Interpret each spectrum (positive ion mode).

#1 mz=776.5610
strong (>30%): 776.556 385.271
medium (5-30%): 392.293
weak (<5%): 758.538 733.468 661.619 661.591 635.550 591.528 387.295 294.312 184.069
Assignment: C45H79NO7P+; most likely C45H78NO7P as [M+H]+. No structure assigned. Class: Glycerophospholipids. It comes off at 10.7 min.

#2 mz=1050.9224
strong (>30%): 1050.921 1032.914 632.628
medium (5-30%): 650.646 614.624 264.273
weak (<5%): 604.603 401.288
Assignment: C64H124NO9+; most likely C64H123NO9 as [M+H]+. No structure assigned. Class: Sphingolipids. It comes off at 10.2 min.
Ranked candidates for C64H123NO9 [M+H]+: 0.17 CCCCCCCCCCCCCC=CC(O)C(COC1OC(CO)C(O)C(O)C1OC(=O)CCCCCCCCCCCCCCC)NC(=O)CCCCCCCCCCCCCCCCCCCCCCC (in silico) | 0.07 CCCCCCCCCCCCCC=CC(O)C(COC1OC(COC(=O)CCCCCCCCCCCCCCC)C(O)C(O)C1O)NC(=O)CCCCCCCCCCCCCCCCCCCCCCC (in silico) | 0.76 none of these

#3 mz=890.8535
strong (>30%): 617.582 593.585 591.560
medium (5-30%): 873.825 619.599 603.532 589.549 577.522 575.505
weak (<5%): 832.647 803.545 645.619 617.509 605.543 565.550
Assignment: Composition C57H112NO5+; not identified further. Class: Glycerolipids. It comes off at 11.3 min.

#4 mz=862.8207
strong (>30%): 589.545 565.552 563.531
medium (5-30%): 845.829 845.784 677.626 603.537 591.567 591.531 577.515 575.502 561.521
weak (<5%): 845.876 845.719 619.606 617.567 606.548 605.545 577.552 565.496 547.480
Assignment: Composition C55H108NO5+; not identified further. Class: Glycerolipids. It comes off at 11.0 min.

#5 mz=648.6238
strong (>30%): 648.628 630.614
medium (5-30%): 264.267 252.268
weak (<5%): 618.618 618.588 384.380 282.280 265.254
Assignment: C42H82NO3+; most likely C42H81NO3 as [M+H]+. No structure assigned. Class: Sphingolipids. It comes off at 10.0 min.

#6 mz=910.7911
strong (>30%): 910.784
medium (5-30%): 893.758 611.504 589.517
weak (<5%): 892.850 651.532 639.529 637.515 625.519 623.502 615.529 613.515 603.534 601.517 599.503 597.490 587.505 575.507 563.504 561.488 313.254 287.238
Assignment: C58H104NO6+; most likely C58H100O6 as [M+NH4]+. No structure assigned. Class: Glycerolipids. It comes off at 10.2 min.

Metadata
Run type: pooled QC
Study: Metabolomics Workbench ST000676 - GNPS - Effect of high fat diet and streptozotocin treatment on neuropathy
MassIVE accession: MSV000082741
